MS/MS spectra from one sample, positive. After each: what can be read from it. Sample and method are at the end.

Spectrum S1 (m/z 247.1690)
low, <10% | 54.0383,105.0698,131.0853,155.9556,168.7979,202.1669
mid, 10-40% | 124.0872,133.1012 [C10H13+ loss of C6H10O2],145.1012 [C11H13+ loss of C5H10O2],247.1691 [C16H23O2+ precursor]
high, >40% | 201.1638 [C15H21+ loss of CH2O2]
Annotation?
Likely formula C16H22O2 ([M+H]+, ion C16H23O2+). tR 7.6 min.
Candidates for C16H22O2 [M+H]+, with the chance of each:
- 2-[4-[(1R,2R)-2-methylcyclohexyl]phenyl]propanoic acid, CC(C(=O)O)c1ccc(C2CCCCC2C)cc1: 12%
- other: 88%

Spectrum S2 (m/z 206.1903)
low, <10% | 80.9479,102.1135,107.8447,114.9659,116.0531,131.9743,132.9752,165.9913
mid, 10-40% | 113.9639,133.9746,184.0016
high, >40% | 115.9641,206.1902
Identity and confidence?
Unassigned. tR 7.4 min.

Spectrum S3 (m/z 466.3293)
low, <10% | 58.0657,69.0704,81.0700,84.0811 [C5H10N+],155.0105,307.9487,313.3300,399.4304
mid, 10-40% | 295.3196,448.3174 [C23H47NO5P+ loss of H2O],466.3311 [C23H49NO6P+ precursor]
high, >40% | 294.3153 [C20H40N+ loss of C3H9O6P],312.3260 [C20H42NO+ loss of C3H7O5P]
Best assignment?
Likely formula C23H48NO6P ([M+H]+, ion C23H49NO6P+). Likely class: Glycerophospholipids. tR 7.0 min.
Candidates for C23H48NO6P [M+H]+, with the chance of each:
- CCCCCCCCC=CCCCCCCCCNCCOP(=O)(O)OCC(O)CO (in silico): 9%
- other: 91%

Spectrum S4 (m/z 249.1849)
low, <10% | 59.9824,67.0091,95.0857 [C7H11+ loss of C9H14O2],107.0856 [C8H11+ loss of C8H14O2],109.1009 [C8H13+ loss of C8H12O2],119.0858 [C9H11+ loss of C7H14O2],121.1016 [C9H13+ loss of C7H12O2],122.1109,133.1013 [C10H13+ loss of C6H12O2],153.0916 [C9H13O2+ loss of C7H12],161.1324 [C12H17+ loss of C4H8O2],204.1826
mid, 10-40% | 147.1168 [C11H15+ loss of C5H10O2],249.1838 [C16H25O2+ precursor]
high, >40% | 203.1795 [C15H23+ loss of CH2O2]
What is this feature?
Likely formula C16H24O2 ([M+H]+, ion C16H25O2+). tR 7.5 min.
Candidates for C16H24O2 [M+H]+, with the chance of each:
- CC1(C)CCCC2(C)C3CCOC(=O)C3=CCC12: 6%
- CC1=CCC2C(C)(C)CCCC23C(=O)OCCC13: 4%
- CC(C)C1CCC2(C)C(C)CC=C3C(=O)OC1C32: 3%
- other: 87%

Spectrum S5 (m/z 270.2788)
low, <10% | 57.0708 [C4H9+],201.8643
mid, 10-40% | 71.0861 [C5H11+ loss of C12H25NO],158.1546 [C9H20NO+ loss of C8H16]
high, >40% | 270.2790 [C17H36NO+ precursor]
Which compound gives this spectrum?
Likely formula C17H35NO ([M+H]+, ion C17H36NO+). tR 7.8 min.
Candidates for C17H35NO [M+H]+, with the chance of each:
- N,N-bis(2-ethylhexyl)formamide, CCCCC(CC)CN(C=O)CC(CC)CCCC: 28%
- N,N-dioctylformamide, CCCCCCCCN(C=O)CCCCCCCC: 6%
- N-octylnonanamide, CCCCCCCCNC(=O)CCCCCCCC: 4%
- other: 62%

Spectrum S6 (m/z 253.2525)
low, <10% | 55.0548 [C4H7+ loss of C13H26O],76.9180,87.9770,97.1010 [C7H13+ loss of C10H20O],111.1170 [C8H15+ loss of C9H18O],146.1739,183.9055,231.9913,235.2429 [C17H31+ loss of H2O],235.9692
mid, 10-40% | 67.0546 [C5H7+ loss of C12H26O],69.0702 [C5H9+ loss of C12H24O],83.0857 [C6H11+ loss of C11H22O],95.0858 [C7H11+ loss of C10H22O],109.1014 [C8H13+ loss of C9H20O],253.2522 [C17H33O+ precursor]
high, >40% | 57.0704 [C4H9+ loss of C13H24O],71.0858 [C5H11+ loss of C12H22O],81.0700 [C6H9+ loss of C11H24O],123.1164 [C9H15+ loss of C8H18O],141.1274 [C9H17O+ loss of C8H16]
What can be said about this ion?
Composition C17H33O+; not identified further. Likely class: Fatty Acyls. tR 7.1 min.

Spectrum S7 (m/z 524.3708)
low, <10% | 60.0812 [C3H10N+],80.9428,124.9995 [C2H6O4P+],177.0192,185.0768,192.1768,254.9830,262.7143
mid, 10-40% | 86.0965 [C5H12N+],524.3745 [C26H55NO7P+ precursor]
high, >40% | 104.1070 [C5H14NO+],184.0734 [C5H15NO4P+]
Annotation?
lysophosphatidylcholine; LPC 18:0; C26H54NO7P; [M+H]+. tR 6.9 min.

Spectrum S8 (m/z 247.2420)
low, <10% | 55.0547 [C4H7+ loss of C14H24],57.0704 [C4H9+ loss of C14H22],83.0857 [C6H11+ loss of C12H20],97.1009 [C7H13+ loss of C11H18],151.1475 [C11H19+ loss of C7H12]
mid, 10-40% | 67.0545 [C5H7+ loss of C13H24],69.0701 [C5H9+ loss of C13H22],79.0545 [C6H7+ loss of C12H24],81.0700 [C6H9+ loss of C12H22],93.0699 [C7H9+ loss of C11H22],95.0855 [C7H11+ loss of C11H20],107.0854 [C8H11+ loss of C10H20],109.1012 [C8H13+ loss of C10H18],123.1168 [C9H15+ loss of C9H16],124.0865,135.1167 [C10H15+ loss of C8H16],149.1330 [C11H17+ loss of C7H14],163.1483 [C12H19+ loss of C6H12],177.1642 [C13H21+ loss of C5H10],191.1791 [C14H23+ loss of C4H8]
high, >40% | 121.1012 [C9H13+ loss of C9H18],247.2422 [C18H31+ precursor]
Annotation?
Composition C18H31+; not identified further. tR 6.9 min.

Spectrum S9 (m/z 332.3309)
low, <10% | 67.9358,87.9773,184.2066 [C12H26N+ loss of C11H16],189.1321,195.9704,197.0764,241.2758,292.7569
mid, 10-40% | 58.0656 [C3H8N+],240.2691 [C16H34N+ loss of C7H8]
high, >40% | 91.0543 [C7H7+],332.3305 [C23H42N+ precursor]
What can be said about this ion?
Benzyl-dimethyl-tetradecylammonium, CCCCCCCCCCCCCC[N+](C)(C)Cc1ccccc1 or a close isomer (C23H42N, [M]+). Likely class: Benzene and substituted derivatives. tR 7.1 min.
Candidates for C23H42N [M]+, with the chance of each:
- Benzyl-dimethyl-tetradecylammonium, CCCCCCCCCCCCCC[N+](C)(C)Cc1ccccc1: 93%
- other: 7%

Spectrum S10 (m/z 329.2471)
low, <10% | 63.9117,70.0071,71.9311,95.0161,109.1017 [C8H13+],119.0868,131.0862 [C10H11+ loss of C12H22O2],159.1191,187.1491 [C14H19+ loss of C8H14O2],247.2729,264.8719
mid, 10-40% | 95.0858 [C7H11+],107.0858 [C8H11+],173.1331 [C13H17+ loss of C9H16O2],201.1635 [C15H21+ loss of C7H12O2]
high, >40% | 283.2425 [C21H31+ loss of CH2O2],329.2481 [C22H33O2+ precursor]
Identity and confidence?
Composition C22H33O2+; not identified further. tR 7.5 min.
Candidates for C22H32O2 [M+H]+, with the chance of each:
- C=C(C(=O)O)C1=CCC2C3CCC4CCCCC4(C)C3CCC12C: 6%
- CC1C(=O)OC2CC3C4CCC5CC=CCC5(C)C4CCC3(C)C21: 6%
- other: 88%

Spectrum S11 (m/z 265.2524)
low, <10% | 71.0858 [C5H11+ loss of C13H22O],79.0546 [C6H7+ loss of C12H26O],137.1324 [C10H17+ loss of C8H16O],177.1629 [C13H21+ loss of C5H12O]
mid, 10-40% | 55.0547 [C4H7+],57.0704 [C4H9+],67.0546 [C5H7+ loss of C13H26O],93.0699 [C7H9+ loss of C11H24O],107.0856 [C8H11+ loss of C10H22O],109.1011 [C8H13+ loss of C10H20O],111.1169 [C8H15+ loss of C10H18O],121.1012 [C9H13+ loss of C9H20O],123.1168 [C9H15+ loss of C9H18O],135.1167 [C10H15+ loss of C8H18O],149.1327 [C11H17+ loss of C7H16O]
high, >40% | 69.0701 [C5H9+ loss of C13H24O],81.0700 [C6H9+ loss of C12H24O],83.0857 [C6H11+ loss of C12H22O],95.0855 [C7H11+ loss of C11H22O],97.1012 [C7H13+ loss of C11H20O],247.2418 [C18H31+ loss of H2O],265.2518 [C18H33O+ precursor]
Identity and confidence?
C18H34O2, seen as [M+H-H2O]+: FA 18:1. Double-bond position and branching are not determined. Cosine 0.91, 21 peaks. tR 6.9 min.

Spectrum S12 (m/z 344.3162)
low, <10% | 67.0546 [C5H7+],69.0702 [C5H9+],70.0657 [C4H8N+],81.0700 [C6H9+],83.0855 [C6H11+],95.0855 [C7H11+],284.2951 [C18H38NO+ loss of C2H4O2],308.2967
mid, 10-40% | 266.2834 [C18H36N+ loss of C2H6O3]
high, >40% | 60.0449 [C2H6NO+],326.3049 [C20H40NO2+ loss of H2O]
What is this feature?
[M+H]+ of Cer 20:0;O2, C20H41NO3. tR 6.9 min.

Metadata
Source: Rattus
Instrument: Q Exactive
Preparation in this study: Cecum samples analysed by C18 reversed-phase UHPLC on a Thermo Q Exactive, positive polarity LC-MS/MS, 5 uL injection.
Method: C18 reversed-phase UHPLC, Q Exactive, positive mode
Material: cecum
Dataset: SEED - Rat Cecum
Keywords: SEED, CMI, rat, cecum
